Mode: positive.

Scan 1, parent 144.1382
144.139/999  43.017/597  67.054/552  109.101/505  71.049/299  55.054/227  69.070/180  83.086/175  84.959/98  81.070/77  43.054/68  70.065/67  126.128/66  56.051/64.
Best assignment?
C8H18NO+; most likely C8H17NO as [M+H]+. No structure assigned. Elutes at 2.7 min.
Chance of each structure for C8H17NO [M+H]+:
- Pseudoconhydrine, CCCC1CCC(O)CN1 0.15
- 8-aminooctan-2-one, CC(=O)CCCCCCN 0.05
- none of these 0.80
Fragment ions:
- 144.139: C8H18NO+ precursor
- 126.128: C8H16N+ (H2O lost)
- 109.101: C8H13+ (H2O + NH3 lost)
- 83.086: C6H11+ (C2H7NO lost)
- 81.070: C6H9+ (C2H9NO lost)
- 71.049: C4H7O+ (C4H11N lost)
- 70.065: C4H8N+ (C4H10O lost)
- 69.070: C5H9+ (C3H9NO lost)
- 67.054: C5H7+ (C3H11NO lost)
- 55.054: C4H7+ (C4H11NO lost)
- 43.054: C3H7+
- 43.017: C2H3O+

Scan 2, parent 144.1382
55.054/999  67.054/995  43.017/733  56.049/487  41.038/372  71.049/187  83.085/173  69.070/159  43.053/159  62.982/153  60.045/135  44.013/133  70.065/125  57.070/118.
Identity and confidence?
The ion is C8H18NO+. Elutes at 2.7 min.
Fragment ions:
- 83.085: C6H11+ (C2H7NO lost)
- 71.049: C4H7O+ (C4H11N lost)
- 70.065: C4H8N+ (C4H10O lost)
- 69.070: C5H9+ (C3H9NO lost)
- 67.054: C5H7+ (C3H11NO lost)
- 60.045: C2H6NO+ (C6H12 lost)
- 57.070: C4H9+ (C4H9NO lost)
- 56.049: C3H6N+ (C5H12O lost)
- 55.054: C4H7+ (C4H11NO lost)
- 44.013: CH2NO+
- 43.053: C3H7+
- 43.017: C2H3O+
- 41.038: C3H5+

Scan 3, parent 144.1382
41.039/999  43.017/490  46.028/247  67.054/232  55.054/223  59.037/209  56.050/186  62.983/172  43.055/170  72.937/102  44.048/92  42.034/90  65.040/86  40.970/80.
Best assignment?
C8H18NO+; most likely C8H17NO as [M+H]+. No structure assigned. Elutes at 2.7 min.
Fragment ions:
- 67.054: C5H7+ (C3H11NO lost)
- 56.050: C3H6N+ (C5H12O lost)
- 55.054: C4H7+ (C4H11NO lost)
- 46.028: CH4NO+ (C7H14 lost)
- 44.048: C2H6N+
- 43.055: C3H7+
- 43.017: C2H3O+
- 42.034: C2H4N+
- 41.039: C3H5+

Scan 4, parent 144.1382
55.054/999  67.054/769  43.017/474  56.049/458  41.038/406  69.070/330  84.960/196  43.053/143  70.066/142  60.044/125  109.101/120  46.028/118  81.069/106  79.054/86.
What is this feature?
C8H18NO+; most likely C8H17NO as [M+H]+. No structure assigned. Elutes at 2.7 min.
Chance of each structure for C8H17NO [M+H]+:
- Pseudoconhydrine, CCCC1CCC(O)CN1 0.15
- 8-aminooctan-2-one, CC(=O)CCCCCCN 0.05
- none of these 0.80
Fragment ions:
- 109.101: C8H13+ (H2O + NH3 lost)
- 81.069: C6H9+ (C2H9NO lost)
- 79.054: C6H7+ (C2H11NO lost)
- 70.066: C4H8N+ (C4H10O lost)
- 69.070: C5H9+ (C3H9NO lost)
- 67.054: C5H7+ (C3H11NO lost)
- 60.044: C2H6NO+ (C6H12 lost)
- 56.049: C3H6N+ (C5H12O lost)
- 55.054: C4H7+ (C4H11NO lost)
- 46.028: CH4NO+ (C7H14 lost)
- 43.053: C3H7+
- 43.017: C2H3O+
- 41.038: C3H5+

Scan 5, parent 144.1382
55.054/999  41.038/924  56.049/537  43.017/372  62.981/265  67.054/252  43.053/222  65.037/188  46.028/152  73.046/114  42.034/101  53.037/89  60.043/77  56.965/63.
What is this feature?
C8H18NO+; most likely C8H17NO as [M+H]+. No structure assigned. Elutes at 2.7 min.
Fragment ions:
- 67.054: C5H7+ (C3H11NO lost)
- 60.043: C2H6NO+ (C6H12 lost)
- 56.049: C3H6N+ (C5H12O lost)
- 55.054: C4H7+ (C4H11NO lost)
- 46.028: CH4NO+ (C7H14 lost)
- 43.053: C3H7+
- 43.017: C2H3O+
- 42.034: C2H4N+
- 41.038: C3H5+

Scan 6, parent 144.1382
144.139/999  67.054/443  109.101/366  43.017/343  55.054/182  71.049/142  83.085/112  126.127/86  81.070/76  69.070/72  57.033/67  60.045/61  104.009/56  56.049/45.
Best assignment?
C8H18NO+; most likely C8H17NO as [M+H]+. No structure assigned. Elutes at 2.7 min.
Chance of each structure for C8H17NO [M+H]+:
- Pseudoconhydrine, CCCC1CCC(O)CN1 0.15
- 8-aminooctan-2-one, CC(=O)CCCCCCN 0.05
- none of these 0.80
Fragment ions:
- 144.139: C8H18NO+ precursor
- 126.127: C8H16N+ (H2O lost)
- 109.101: C8H13+ (H2O + NH3 lost)
- 83.085: C6H11+ (C2H7NO lost)
- 81.070: C6H9+ (C2H9NO lost)
- 71.049: C4H7O+ (C4H11N lost)
- 69.070: C5H9+ (C3H9NO lost)
- 67.054: C5H7+ (C3H11NO lost)
- 60.045: C2H6NO+ (C6H12 lost)
- 57.033: C3H5O+ (C5H13N lost)
- 56.049: C3H6N+ (C5H12O lost)
- 55.054: C4H7+ (C4H11NO lost)
- 43.017: C2H3O+

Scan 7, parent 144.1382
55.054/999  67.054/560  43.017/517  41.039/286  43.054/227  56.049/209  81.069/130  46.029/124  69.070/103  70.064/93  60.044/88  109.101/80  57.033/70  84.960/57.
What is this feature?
C8H18NO+; most likely C8H17NO as [M+H]+. No structure assigned. Elutes at 2.7 min.
Chance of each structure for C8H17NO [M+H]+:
- Pseudoconhydrine, CCCC1CCC(O)CN1 0.15
- 8-aminooctan-2-one, CC(=O)CCCCCCN 0.05
- none of these 0.80
Fragment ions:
- 109.101: C8H13+ (H2O + NH3 lost)
- 81.069: C6H9+ (C2H9NO lost)
- 70.064: C4H8N+ (C4H10O lost)
- 69.070: C5H9+ (C3H9NO lost)
- 67.054: C5H7+ (C3H11NO lost)
- 60.044: C2H6NO+ (C6H12 lost)
- 57.033: C3H5O+ (C5H13N lost)
- 56.049: C3H6N+ (C5H12O lost)
- 55.054: C4H7+ (C4H11NO lost)
- 46.029: CH4NO+ (C7H14 lost)
- 43.054: C3H7+
- 43.017: C2H3O+
- 41.039: C3H5+

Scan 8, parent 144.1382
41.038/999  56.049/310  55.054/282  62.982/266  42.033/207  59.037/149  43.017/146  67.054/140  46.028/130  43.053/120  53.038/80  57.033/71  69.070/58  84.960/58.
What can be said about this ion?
C8H18NO+; most likely C8H17NO as [M+H]+. No structure assigned. Elutes at 2.7 min.
Fragment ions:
- 69.070: C5H9+ (C3H9NO lost)
- 67.054: C5H7+ (C3H11NO lost)
- 57.033: C3H5O+ (C5H13N lost)
- 56.049: C3H6N+ (C5H12O lost)
- 55.054: C4H7+ (C4H11NO lost)
- 53.038: C4H5+ (C4H13NO lost)
- 46.028: CH4NO+ (C7H14 lost)
- 43.053: C3H7+
- 43.017: C2H3O+
- 42.033: C2H4N+
- 41.038: C3H5+

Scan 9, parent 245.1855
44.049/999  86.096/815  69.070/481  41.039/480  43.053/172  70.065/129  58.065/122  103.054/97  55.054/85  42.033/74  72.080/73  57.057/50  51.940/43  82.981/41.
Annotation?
C12H25N2O3+; most likely C12H24N2O3 as [M+H]+. No structure assigned. Elutes at 2.7 min.
Fragment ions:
- 103.054: C8H7+
- 86.096: C5H12N+
- 72.080: C4H10N+
- 70.065: C4H8N+
- 69.070: C5H9+
- 58.065: C3H8N+
- 55.054: C4H7+
- 44.049: C2H6N+
- 43.053: C3H7+
- 42.033: C2H4N+
- 41.039: C3H5+

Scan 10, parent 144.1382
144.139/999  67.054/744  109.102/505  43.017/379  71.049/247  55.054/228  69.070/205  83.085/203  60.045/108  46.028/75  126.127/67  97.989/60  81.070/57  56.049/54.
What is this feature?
C8H18NO+; most likely C8H17NO as [M+H]+. No structure assigned. Elutes at 2.7 min.
Chance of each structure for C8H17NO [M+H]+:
- Pseudoconhydrine, CCCC1CCC(O)CN1 0.15
- 8-aminooctan-2-one, CC(=O)CCCCCCN 0.05
- none of these 0.80
Fragment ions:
- 144.139: C8H18NO+ precursor
- 126.127: C8H16N+ (H2O lost)
- 109.102: C8H13+ (H2O + NH3 lost)
- 83.085: C6H11+ (C2H7NO lost)
- 81.070: C6H9+ (C2H9NO lost)
- 71.049: C4H7O+ (C4H11N lost)
- 69.070: C5H9+ (C3H9NO lost)
- 67.054: C5H7+ (C3H11NO lost)
- 60.045: C2H6NO+ (C6H12 lost)
- 56.049: C3H6N+ (C5H12O lost)
- 55.054: C4H7+ (C4H11NO lost)
- 46.028: CH4NO+ (C7H14 lost)
- 43.017: C2H3O+

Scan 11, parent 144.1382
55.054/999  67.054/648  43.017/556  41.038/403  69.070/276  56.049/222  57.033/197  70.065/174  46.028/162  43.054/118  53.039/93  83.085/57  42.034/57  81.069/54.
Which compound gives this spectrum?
C8H18NO+; most likely C8H17NO as [M+H]+. No structure assigned. Elutes at 2.7 min.
Chance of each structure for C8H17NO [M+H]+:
- 8-aminooctanal, NCCCCCCCC=O 0.04
- 2-aminooct-4-en-1-ol, CCCC=CCC(N)CO 0.03
- Pseudoconhydrine, CCCC1CCC(O)CN1 0.03
- none of these 0.90
Fragment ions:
- 83.085: C6H11+ (C2H7NO lost)
- 81.069: C6H9+ (C2H9NO lost)
- 70.065: C4H8N+ (C4H10O lost)
- 69.070: C5H9+ (C3H9NO lost)
- 67.054: C5H7+ (C3H11NO lost)
- 57.033: C3H5O+ (C5H13N lost)
- 56.049: C3H6N+ (C5H12O lost)
- 55.054: C4H7+ (C4H11NO lost)
- 53.039: C4H5+ (C4H13NO lost)
- 46.028: CH4NO+ (C7H14 lost)
- 43.054: C3H7+
- 43.017: C2H3O+
- 42.034: C2H4N+
- 41.038: C3H5+

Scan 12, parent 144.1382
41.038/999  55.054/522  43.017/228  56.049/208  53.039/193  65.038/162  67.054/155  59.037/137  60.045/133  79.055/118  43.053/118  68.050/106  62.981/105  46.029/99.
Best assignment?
C8H18NO+; most likely C8H17NO as [M+H]+. No structure assigned. Elutes at 2.7 min.
Fragment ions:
- 79.055: C6H7+ (C2H11NO lost)
- 68.050: C4H6N+ (C4H12O lost)
- 67.054: C5H7+ (C3H11NO lost)
- 65.038: C5H5+ (C3H13NO lost)
- 60.045: C2H6NO+ (C6H12 lost)
- 56.049: C3H6N+ (C5H12O lost)
- 55.054: C4H7+ (C4H11NO lost)
- 53.039: C4H5+ (C4H13NO lost)
- 46.029: CH4NO+ (C7H14 lost)
- 43.053: C3H7+
- 43.017: C2H3O+
- 41.038: C3H5+

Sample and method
MS platform: 6540 Q-TOF LC/MS
Study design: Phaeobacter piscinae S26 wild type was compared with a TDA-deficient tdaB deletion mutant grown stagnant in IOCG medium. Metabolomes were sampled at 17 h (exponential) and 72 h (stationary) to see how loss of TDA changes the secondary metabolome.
Run type: blank
Study: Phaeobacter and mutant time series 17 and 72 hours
Keywords: Marine, Bacteria, Phaeobacter, Tropodithietic acid
